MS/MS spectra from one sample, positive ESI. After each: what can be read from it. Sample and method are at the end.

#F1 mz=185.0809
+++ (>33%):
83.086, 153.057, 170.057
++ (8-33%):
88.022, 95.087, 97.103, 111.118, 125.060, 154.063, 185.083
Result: C9H13O4+; most likely C9H12O4 as [M+H]+. No structure assigned. Class: Phenols. Estimated probability 0.97. RT 19 s.
Assigned peaks: 83.086 = C6H11+ (loss of C3H2O4); 125.060 = C7H9O2+ (loss of C2H4O2); 170.057 = C8H10O4+•; 185.083 = C9H13O4+ precursor

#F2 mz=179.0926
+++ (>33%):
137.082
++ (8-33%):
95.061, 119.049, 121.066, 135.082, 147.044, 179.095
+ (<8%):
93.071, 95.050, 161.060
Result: Ion formula C8H11N4O+; adduct and structure open. This ion alone may not settle the call. Estimated probability 0.95. RT 24 s.
Assigned peaks: 95.050 = C6H7O+ (loss of C2H4N4); 95.061 = C5H7N2+ (loss of C3H4N2O); 137.082 = C6H9N4+ (loss of C2H2O); 147.044 = C7H5N3O+•; 179.095 = C8H11N4O+ precursor

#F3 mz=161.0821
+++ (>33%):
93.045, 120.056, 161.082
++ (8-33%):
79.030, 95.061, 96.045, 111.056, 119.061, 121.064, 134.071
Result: Ion formula C8H9N4+; adduct and structure open. Estimated probability 0.97. RT 24 s.
Assigned peaks: 79.030 = C4H3N2+ (loss of C4H6N2); 93.045 = C5H5N2+ (loss of C3H4N2); 95.061 = C5H7N2+ (loss of C3H2N2); 119.061 = C7H7N2+ (loss of CH2N2); 120.056 = C6H6N3+ (loss of C2H3N); 121.064 = C6H7N3+•; 134.071 = C7H8N3+ (loss of HCN); 161.082 = C8H9N4+ precursor

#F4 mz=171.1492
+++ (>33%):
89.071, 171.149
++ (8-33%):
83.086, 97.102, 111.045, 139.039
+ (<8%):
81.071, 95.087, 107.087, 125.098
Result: C9H19N2O+; most likely C9H18N2O as [M+H]+. No structure assigned. Estimated probability 0.91. RT 24 s.
Possible structures for C9H18N2O [M+H]+ (probability): 3-Cyclohexyl-1,1-dimethylurea, CN(C)C(=O)NC1CCCCC1 0.25; 1-Cyclohexyl-3-ethylurea, CCNC(=O)NC1CCCCC1 0.05; something else 0.70
Assigned peaks: 83.086 = C6H11+ (loss of C3H8N2O); 89.071 = C3H9N2O+ (loss of C6H10); 97.102 = C7H13+ (loss of C2H6N2O); 171.149 = C9H19N2O+ precursor

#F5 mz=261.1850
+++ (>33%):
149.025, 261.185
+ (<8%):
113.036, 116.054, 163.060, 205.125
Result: Not annotated. RT 26 s.

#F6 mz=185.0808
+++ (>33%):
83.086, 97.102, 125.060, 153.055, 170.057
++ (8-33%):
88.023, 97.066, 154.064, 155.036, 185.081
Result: C9H13O4+; most likely C9H12O4 as [M+H]+. No structure assigned. Class: Phenols. Estimated probability 0.97. RT 28 s.
Assigned peaks: 83.086 = C6H11+ (loss of C3H2O4); 97.102 = C7H13+ (loss of C2O4); 125.060 = C7H9O2+ (loss of C2H4O2); 153.055 = C8H9O3+ (loss of CH4O); 170.057 = C8H10O4+•; 185.081 = C9H13O4+ precursor

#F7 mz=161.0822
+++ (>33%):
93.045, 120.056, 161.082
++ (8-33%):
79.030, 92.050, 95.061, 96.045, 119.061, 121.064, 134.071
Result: Ion formula C8H9N4+; adduct and structure open. Estimated probability 0.97. RT 29 s.
Assigned peaks: 79.030 = C4H3N2+ (loss of C4H6N2); 92.050 = C6H6N+ (loss of C2H3N3); 93.045 = C5H5N2+ (loss of C3H4N2); 95.061 = C5H7N2+ (loss of C3H2N2); 119.061 = C7H7N2+ (loss of CH2N2); 120.056 = C6H6N3+ (loss of C2H3N); 121.064 = C6H7N3+•; 134.071 = C7H8N3+ (loss of HCN); 161.082 = C8H9N4+ precursor

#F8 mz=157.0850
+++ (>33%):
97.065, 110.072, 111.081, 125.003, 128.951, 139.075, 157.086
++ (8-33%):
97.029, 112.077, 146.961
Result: C8H13O3+; most likely C8H12O3 as [M+H]+. No structure assigned. Estimated probability 0.93. RT 33 s.
Assigned peaks: 97.029 = C5H5O2+ (loss of C3H8O); 97.065 = C6H9O+ (loss of C2H4O2); 111.081 = C7H11O+ (loss of CH2O2); 139.075 = C8H11O2+ (loss of H2O); 157.086 = C8H13O3+ precursor

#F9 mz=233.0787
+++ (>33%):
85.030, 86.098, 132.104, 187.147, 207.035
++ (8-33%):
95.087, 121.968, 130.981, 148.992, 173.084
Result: Unknown. RT 39 s.

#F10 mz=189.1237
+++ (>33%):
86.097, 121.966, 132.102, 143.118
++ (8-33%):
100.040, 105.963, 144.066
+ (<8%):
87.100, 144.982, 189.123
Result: C8H17N2O3+; most likely C8H16N2O3 as [M+H]+. No structure assigned. Class: Carboxylic acids and derivatives. Estimated probability 0.96. RT 43 s.
Possible structures for C8H16N2O3 [M+H]+ (probability): Gly-Leu, CC(C)CC(NC(=O)CN)C(=O)O 0.21; Gly-Ile, CCC(C)C(NC(=O)CN)C(=O)O 0.16; something else 0.63
Assigned peaks: 86.097 = C5H12N+ (loss of C3H5NO3); 100.040 = C4H6NO2+ (loss of C4H11NO); 132.102 = C6H14NO2+ (loss of C2H3NO); 143.118 = C7H15N2O+ (loss of CH2O2); 144.066 = C6H10NO3+ (loss of C2H7N); 189.123 = C8H17N2O3+ precursor

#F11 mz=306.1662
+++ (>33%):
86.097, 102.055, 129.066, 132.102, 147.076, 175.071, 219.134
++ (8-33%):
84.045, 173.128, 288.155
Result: C12H24N3O6+; most likely C12H23N3O6 as [M+H]+. No structure assigned. Class: Polypeptides. Estimated probability 0.98. RT 43 s.
Possible structures for C12H23N3O6 [M+H]+ (probability): Ser-Ser-Leu, CC(C)CC(NC(=O)C(CO)NC(=O)C(N)CO)C(=O)O 0.49; Ser-Ser-Ile, CCC(C)C(NC(=O)C(CO)NC(=O)C(N)CO)C(=O)O 0.10; something else 0.41
Assigned peaks: 84.045 = C4H6NO+; 86.097 = C5H12N+; 102.055 = C4H8NO2+; 129.066 = C5H9N2O2+ (loss of C7H15NO4); 132.102 = C6H14NO2+ (loss of C6H10N2O4); 147.076 = C5H11N2O3+ (loss of C7H13NO3); 173.128 = C8H17N2O2+ (loss of C4H7NO4); 175.071 = C6H11N2O4+ (loss of C6H13NO2); 219.134 = C9H19N2O4+ (loss of C3H5NO2); 288.155 = C12H22N3O5+ (loss of H2O)

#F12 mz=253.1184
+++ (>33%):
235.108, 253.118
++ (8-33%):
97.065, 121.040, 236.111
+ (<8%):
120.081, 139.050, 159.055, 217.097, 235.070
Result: C12H17N2O4+; most likely C12H16N2O4 as [M+H]+. No structure assigned. Estimated probability 0.76. RT 43 s.
Assigned peaks: 97.065 = C6H9O+ (loss of C6H8N2O3); 121.040 = C6H5N2O+ (loss of C6H12O3); 139.050 = C6H7N2O2+ (loss of C6H10O2); 217.097 = C12H13N2O2+ (loss of 2 H2O); 235.108 = C12H15N2O3+ (loss of H2O); 253.118 = C12H17N2O4+ precursor

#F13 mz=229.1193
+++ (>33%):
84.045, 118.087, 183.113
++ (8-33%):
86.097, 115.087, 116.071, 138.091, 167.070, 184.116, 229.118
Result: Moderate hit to Pyroglutamylvaline, CC(C)C(NC(=O)C1CCC(=O)N1)C(=O)O; C10H16N2O4 as [M+H]+. The formula is firmer than the structure. Class: Organic acids and derivatives > Carboxylic acids and derivatives. RT 45 s.
Assigned peaks: 84.045 = C4H6NO+ (loss of C6H11NO3); 86.097 = C5H12N+ (loss of C5H5NO4); 116.071 = C5H10NO2+ (loss of C5H7NO2); 118.087 = C5H12NO2+ (loss of C5H5NO2); 138.091 = C8H12NO+ (loss of C2H5NO3); 183.113 = C9H15N2O2+ (loss of CH2O2); 229.118 = C10H17N2O4+ precursor

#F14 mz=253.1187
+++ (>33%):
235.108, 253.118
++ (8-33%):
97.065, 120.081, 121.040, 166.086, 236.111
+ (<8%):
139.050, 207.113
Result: C12H17N2O4+; most likely C12H16N2O4 as [M+H]+. No structure assigned. Estimated probability 0.78. RT 49 s.
Assigned peaks: 97.065 = C6H9O+ (loss of C6H8N2O3); 120.081 = C8H10N+ (loss of C4H7NO4); 121.040 = C6H5N2O+ (loss of C6H12O3); 139.050 = C6H7N2O2+ (loss of C6H10O2); 166.086 = C9H12NO2+ (loss of C3H5NO2); 235.108 = C12H15N2O3+ (loss of H2O); 253.118 = C12H17N2O4+ precursor

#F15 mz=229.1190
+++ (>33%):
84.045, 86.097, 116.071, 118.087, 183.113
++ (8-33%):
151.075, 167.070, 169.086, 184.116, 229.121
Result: Level 3: C10H16N2O4 | [M+H]+ | Pyroglutamylvaline or isomer | CC(C)C(NC(=O)C1CCC(=O)N1)C(=O)O. Compound class: Organic acids and derivatives > Carboxylic acids and derivatives. RT 51 s.
Assigned peaks: 84.045 = C4H6NO+ (loss of C6H11NO3); 86.097 = C5H12N+ (loss of C5H5NO4); 116.071 = C5H10NO2+ (loss of C5H7NO2); 118.087 = C5H12NO2+ (loss of C5H5NO2); 183.113 = C9H15N2O2+ (loss of CH2O2); 229.121 = C10H17N2O4+ precursor

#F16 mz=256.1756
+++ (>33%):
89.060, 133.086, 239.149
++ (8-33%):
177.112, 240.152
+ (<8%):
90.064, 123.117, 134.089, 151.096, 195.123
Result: C10H22O6, seen as [M+NH4]+; assigned to pentaethylene glycol, OCCOCCOCCOCCOCCO. Class: Organooxygen compounds. Estimated probability 0.91. RT 51 s.
Possible structures for C10H22O6 [M+NH4]+ (probability): pentaethylene glycol, OCCOCCOCCOCCOCCO 0.91; something else 0.09
Assigned peaks: 89.060 = C4H9O2+ (piece *CCOCCO); 123.117 = C9H15+ (loss of CH11NO6); 133.086 = C6H13O3+ (piece *CCOCCOCCO); 151.096 = C6H15O4+ (piece *OCCOCCOCCO); 177.112 = C8H17O4+ (piece *CCOCCOCCOCCO); 239.149 = C10H23O6+ (loss of NH3)

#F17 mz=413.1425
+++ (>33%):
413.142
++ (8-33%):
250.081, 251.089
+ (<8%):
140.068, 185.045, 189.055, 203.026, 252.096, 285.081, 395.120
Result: C17H26NaO10+; most likely C17H26O10 as [M+Na]+. No structure assigned. Estimated probability 0.94. RT 53 s.
Possible structures for C17H26O10 [M+Na]+ (probability): COc1cc(CC(O)CO)cc(OC)c1OC1OC(CO)C(O)C(O)C1O 0.26; something else 0.74
Assigned peaks: 185.045 = C8H9O5+; 189.055 = C11H9O3+; 250.081 = C11H15NaO5+•; 251.089 = C11H16NaO5+ (loss of C6H10O5); 285.081 = C9H17O10+ (loss of C8H9Na); 413.142 = C17H26NaO10+ precursor

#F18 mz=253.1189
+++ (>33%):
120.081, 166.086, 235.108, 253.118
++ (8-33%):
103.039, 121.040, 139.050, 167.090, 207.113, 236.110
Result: C12H17N2O4+; most likely C12H16N2O4 as [M+H]+. No structure assigned. Estimated probability 0.77. RT 55 s.
Assigned peaks: 103.039 = C4H7O3+ (loss of C8H10N2O); 120.081 = C8H10N+ (loss of C4H7NO4); 121.040 = C6H5N2O+ (loss of C6H12O3); 139.050 = C6H7N2O2+ (loss of C6H10O2); 166.086 = C9H12NO2+ (loss of C3H5NO2); 207.113 = C11H15N2O2+ (loss of CH2O2); 235.108 = C12H15N2O3+ (loss of H2O); 253.118 = C12H17N2O4+ precursor

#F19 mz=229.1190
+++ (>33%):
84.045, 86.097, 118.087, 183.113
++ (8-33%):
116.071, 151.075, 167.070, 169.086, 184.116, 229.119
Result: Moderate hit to Pyroglutamylvaline, CC(C)C(NC(=O)C1CCC(=O)N1)C(=O)O; C10H16N2O4 as [M+H]+. The formula is firmer than the structure. Belongs to Organic acids and derivatives > Carboxylic acids and derivatives. RT 57 s.
Assigned peaks: 84.045 = C4H6NO+ (loss of C6H11NO3); 86.097 = C5H12N+ (loss of C5H5NO4); 116.071 = C5H10NO2+ (loss of C5H7NO2); 118.087 = C5H12NO2+ (loss of C5H5NO2); 183.113 = C9H15N2O2+ (loss of CH2O2); 229.119 = C10H17N2O4+ precursor

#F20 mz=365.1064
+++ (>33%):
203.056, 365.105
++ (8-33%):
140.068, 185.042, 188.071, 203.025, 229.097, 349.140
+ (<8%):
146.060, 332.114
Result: Ion formula C12H22NaO11+; adduct and structure open. Estimated probability 0.93. RT 58 s.
Assigned peaks: 185.042 = C6H10NaO5+ (loss of C6H12O6); 203.056 = C8H11O6+ (loss of C4H11NaO5); 365.105 = C12H22NaO11+ precursor

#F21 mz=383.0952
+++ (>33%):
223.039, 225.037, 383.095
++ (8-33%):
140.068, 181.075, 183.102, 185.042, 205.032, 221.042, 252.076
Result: C15H20NaO10+; most likely C15H20O10 as [M+Na]+. No structure assigned. Estimated probability 0.91. RT 58 s.
Assigned peaks: 183.102 = C10H15O3+ (loss of C5H5NaO7); 185.042 = C6H10NaO5+ (loss of C9H10O5); 205.032 = C5H10NaO7+ (loss of C10H10O3); 221.042 = C9H10NaO5+ (loss of C6H10O5); 225.037 = C8H10NaO6+ (loss of C7H10O4); 383.095 = C15H20NaO10+ precursor

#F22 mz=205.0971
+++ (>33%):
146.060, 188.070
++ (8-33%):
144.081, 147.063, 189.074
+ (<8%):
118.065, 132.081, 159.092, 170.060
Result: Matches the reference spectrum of Tryptophan. Formula C11H12N2O2, ion [M+H]+, structure NC(Cc1c[nH]c2ccccc12)C(=O)O. Ambiguous: O=C(O)CNCc1c[nH]c2ccccc12 fits too. Class: Indoles and derivatives. RT 61 s.
Assigned peaks: 118.065 = C8H8N+ (loss of C3H5NO2); 132.081 = C9H10N+ (loss of C2H3NO2); 144.081 = C10H10N+ (loss of CH3NO2); 146.060 = C9H8NO+ (loss of C2H5NO); 159.092 = C10H11N2+ (loss of CH2O2); 170.060 = C11H8NO+ (loss of H2O + NH3); 188.070 = C11H10NO2+ (loss of NH3)

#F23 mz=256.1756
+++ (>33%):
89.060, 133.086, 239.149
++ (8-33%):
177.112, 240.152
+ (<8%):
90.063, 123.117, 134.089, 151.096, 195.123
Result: C10H22O6, seen as [M+NH4]+; assigned to pentaethylene glycol, OCCOCCOCCOCCOCCO. Class: Organooxygen compounds. Estimated probability 0.91. RT 63 s.
Possible structures for C10H22O6 [M+NH4]+ (probability): pentaethylene glycol, OCCOCCOCCOCCOCCO 0.91; something else 0.09
Assigned peaks: 89.060 = C4H9O2+ (piece *CCOCCO); 133.086 = C6H13O3+ (piece *CCOCCOCCO); 151.096 = C6H15O4+ (piece *OCCOCCOCCO); 177.112 = C8H17O4+ (piece *CCOCCOCCOCCO); 195.123 = C8H19O5+ (piece *OCCOCCOCCOCCO); 239.149 = C10H23O6+ (loss of NH3)

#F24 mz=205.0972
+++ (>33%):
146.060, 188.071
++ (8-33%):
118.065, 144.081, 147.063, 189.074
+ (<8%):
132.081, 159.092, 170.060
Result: Putatively Tryptophan (C11H12N2O2, [M+H]+): NC(Cc1c[nH]c2ccccc12)C(=O)O The spectrum does not separate it from O=C(O)CNCc1c[nH]c2ccccc12. Compound class: Indoles and derivatives. RT 66 s.
Assigned peaks: 118.065 = C8H8N+ (loss of C3H5NO2); 132.081 = C9H10N+ (loss of C2H3NO2); 144.081 = C10H10N+ (loss of CH3NO2); 146.060 = C9H8NO+ (loss of C2H5NO); 159.092 = C10H11N2+ (loss of CH2O2); 170.060 = C11H8NO+ (loss of H2O + NH3); 188.071 = C11H10NO2+ (loss of NH3)

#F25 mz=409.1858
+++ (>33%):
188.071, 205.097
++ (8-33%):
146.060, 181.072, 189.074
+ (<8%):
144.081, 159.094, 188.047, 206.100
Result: Ion formula C22H25N4O4+; adduct and structure open. Class: Indoles and derivatives. Estimated probability 0.99. RT 67 s.
Possible structures for C11H12N2O2 [2M+H]+ (probability): Tryptophan, NC(Cc1c[nH]c2ccccc12)C(=O)O 0.30; something else 0.70
Assigned peaks: 146.060 = C9H8NO+; 181.072 = C7H9N4O2+; 188.071 = C11H10NO2+; 205.097 = C11H13N2O2+

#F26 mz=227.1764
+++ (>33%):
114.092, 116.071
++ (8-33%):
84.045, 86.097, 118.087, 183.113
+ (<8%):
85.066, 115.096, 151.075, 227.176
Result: Ion formula C12H23N2O2+; adduct and structure open. Class: Carboxylic acids and derivatives. Estimated probability 0.92. RT 70 s.
Assigned peaks: 84.045 = C4H6NO+ (loss of C8H17NO); 86.097 = C5H12N+ (loss of C7H11NO2); 114.092 = C6H12NO+ (loss of C6H11NO); 116.071 = C5H10NO2+ (loss of C7H13N); 118.087 = C5H12NO2+ (loss of C7H11N); 183.113 = C9H15N2O2+ (loss of C3H8); 227.176 = C12H23N2O2+ precursor

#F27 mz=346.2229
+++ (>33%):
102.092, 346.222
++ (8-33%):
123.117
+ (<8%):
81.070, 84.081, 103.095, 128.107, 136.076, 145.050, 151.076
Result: C17H32NO6+; most likely C17H31NO6 as [M+H]+. No structure assigned. Estimated probability 0.99. RT 71 s.
Possible structures for C17H31NO6 [M+H]+ (probability): CC1(C)CC(OC(=O)CCC(=O)OCCO)CC(C)(C)N1CCO (in silico) 0.16; CC1(C)CC(OCCOC(=O)CCC(=O)O)CC(C)(C)N1CCO (in silico) 0.05; something else 0.79
Assigned peaks: 81.070 = C6H9+; 84.081 = C5H10N+; 102.092 = C5H12NO+; 123.117 = C9H15+; 128.107 = C7H14NO+; 145.050 = C6H9O4+; 346.222 = C17H32NO6+ precursor

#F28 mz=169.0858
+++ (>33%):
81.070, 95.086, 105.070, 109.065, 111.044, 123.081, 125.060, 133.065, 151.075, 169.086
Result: Ion formula C9H13O3+; adduct and structure open. Estimated probability 1.00. RT 71 s.
Assigned peaks: 81.070 = C6H9+ (loss of C3H4O3); 95.086 = C7H11+ (loss of C2H2O3); 105.070 = C8H9+ (loss of CH2O2 + H2O); 109.065 = C7H9O+ (loss of C2H4O2); 111.044 = C6H7O2+ (loss of C3H6O); 125.060 = C7H9O2+ (loss of C2H4O); 133.065 = C9H9O+ (loss of 2 H2O); 151.075 = C9H11O2+ (loss of H2O); 169.086 = C9H13O3+ precursor

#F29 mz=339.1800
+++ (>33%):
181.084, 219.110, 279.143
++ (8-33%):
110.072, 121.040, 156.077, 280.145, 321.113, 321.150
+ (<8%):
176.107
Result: No annotation. RT 73 s.

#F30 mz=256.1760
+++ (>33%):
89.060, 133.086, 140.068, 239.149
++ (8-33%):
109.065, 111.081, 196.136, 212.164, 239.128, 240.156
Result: Ion formula C10H26NO6+; adduct and structure open. This ion alone may not settle the call. Estimated probability 0.95. RT 74 s.
Assigned peaks: 89.060 = C4H9O2+ (loss of C6H17NO4); 109.065 = C7H9O+ (loss of C3H17NO5); 111.081 = C7H11O+ (loss of C3H15NO5); 133.086 = C6H13O3+ (loss of C4H13NO3); 239.149 = C10H23O6+ (loss of NH3)

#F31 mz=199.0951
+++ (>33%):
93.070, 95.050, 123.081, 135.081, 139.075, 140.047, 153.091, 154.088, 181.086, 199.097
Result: C10H15O4+; most likely C10H14O4 as [M+H]+. No structure assigned. Estimated probability 0.93. RT 74 s.
Assigned peaks: 93.070 = C7H9+ (loss of C3H6O4); 95.050 = C6H7O+ (loss of C4H8O3); 135.081 = C9H11O+ (loss of CH2O2 + H2O); 139.075 = C8H11O2+ (loss of C2H4O2); 140.047 = C7H8O3+•; 153.091 = C9H13O2+ (loss of CH2O2); 181.086 = C10H13O3+ (loss of H2O); 199.097 = C10H15O4+ precursor

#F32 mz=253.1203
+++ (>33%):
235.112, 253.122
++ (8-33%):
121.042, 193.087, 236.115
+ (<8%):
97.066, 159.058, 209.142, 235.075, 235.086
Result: No confident match or formula. RT 76 s.

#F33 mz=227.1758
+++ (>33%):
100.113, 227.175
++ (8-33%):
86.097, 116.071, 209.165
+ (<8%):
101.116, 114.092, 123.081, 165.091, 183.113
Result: Ion formula C12H23N2O2+; adduct and structure open. Estimated probability 0.98. RT 76 s.
Assigned peaks: 86.097 = C5H12N+ (loss of C7H11NO2); 100.113 = C6H14N+ (loss of C6H9NO2); 114.092 = C6H12NO+ (loss of C6H11NO); 116.071 = C5H10NO2+ (loss of C7H13N); 183.113 = C9H15N2O2+ (loss of C3H8); 209.165 = C12H21N2O+ (loss of H2O); 227.175 = C12H23N2O2+ precursor

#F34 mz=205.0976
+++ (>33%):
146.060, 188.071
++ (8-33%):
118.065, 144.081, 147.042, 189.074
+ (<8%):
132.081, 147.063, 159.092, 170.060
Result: C11H12N2O2, seen as [M+H]+. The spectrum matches Tryptophan, NC(Cc1c[nH]c2ccccc12)C(=O)O (MSI level 2). Alternative with the same formula: O=C(O)CNCc1c[nH]c2ccccc12. Compound class: Organoheterocyclic compounds / Indoles and derivatives. RT 78 s.
Assigned peaks: 118.065 = C8H8N+ (loss of C3H5NO2); 132.081 = C9H10N+ (loss of C2H3NO2); 144.081 = C10H10N+ (loss of CH3NO2); 146.060 = C9H8NO+ (loss of C2H5NO); 159.092 = C10H11N2+ (loss of CH2O2); 170.060 = C11H8NO+ (loss of H2O + NH3); 188.071 = C11H10NO2+ (loss of NH3)

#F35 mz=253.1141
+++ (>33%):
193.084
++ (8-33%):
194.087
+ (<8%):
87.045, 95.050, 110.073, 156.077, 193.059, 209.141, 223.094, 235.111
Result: No annotation. RT 82 s.

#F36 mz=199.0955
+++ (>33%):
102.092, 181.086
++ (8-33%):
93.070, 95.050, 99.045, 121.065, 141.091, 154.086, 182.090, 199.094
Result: C10H15O4+; most likely C10H14O4 as [M+H]+. No structure assigned. Estimated probability 0.92. RT 83 s.
Assigned peaks: 93.070 = C7H9+ (loss of C3H6O4); 95.050 = C6H7O+ (loss of C4H8O3); 99.045 = C5H7O2+ (loss of C5H8O2); 121.065 = C8H9O+ (loss of C2H6O3); 141.091 = C8H13O2+ (loss of C2H2O2); 181.086 = C10H13O3+ (loss of H2O)

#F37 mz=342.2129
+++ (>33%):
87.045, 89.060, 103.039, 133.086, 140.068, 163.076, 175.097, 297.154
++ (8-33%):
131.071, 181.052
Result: Ion formula C14H32NO8+; adduct and structure open. Estimated probability 0.92. RT 87 s.
Assigned peaks: 87.045 = C4H7O2+; 89.060 = C4H9O2+; 103.039 = C4H7O3+; 131.071 = C6H11O3+; 133.086 = C6H13O3+; 163.076 = C10H11O2+ (loss of C4H21NO6); 175.097 = C8H15O4+ (loss of C6H17NO4); 297.154 = C12H25O8+ (loss of C2H7N)

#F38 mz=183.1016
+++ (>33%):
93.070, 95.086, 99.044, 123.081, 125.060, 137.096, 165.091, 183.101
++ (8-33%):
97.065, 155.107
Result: Ion formula C10H15O3+; adduct and structure open. Estimated probability 1.00. RT 89 s.
Assigned peaks: 93.070 = C7H9+ (loss of C3H6O3); 95.086 = C7H11+ (loss of C3H4O3); 97.065 = C6H9O+ (loss of C4H6O2); 99.044 = C5H7O2+ (loss of C5H8O); 125.060 = C7H9O2+ (loss of C3H6O); 137.096 = C9H13O+ (loss of CH2O2); 155.107 = C9H15O2+ (loss of CO); 165.091 = C10H13O2+ (loss of H2O); 183.101 = C10H15O3+ precursor

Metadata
Species: Homo sapiens
Mass spectrometer: Q Exactive
Preparation in this study: Swabs extracted in solvent and analysed by LC-MS/MS on a Q Exactive.
Study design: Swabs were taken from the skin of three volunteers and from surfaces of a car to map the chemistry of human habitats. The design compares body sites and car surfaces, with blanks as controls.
This injection: material: skin swab; area: right
Data set: MS Group 3 through 3
Tags: GNPS, Environmental Chemistry, Human Habitats
Repository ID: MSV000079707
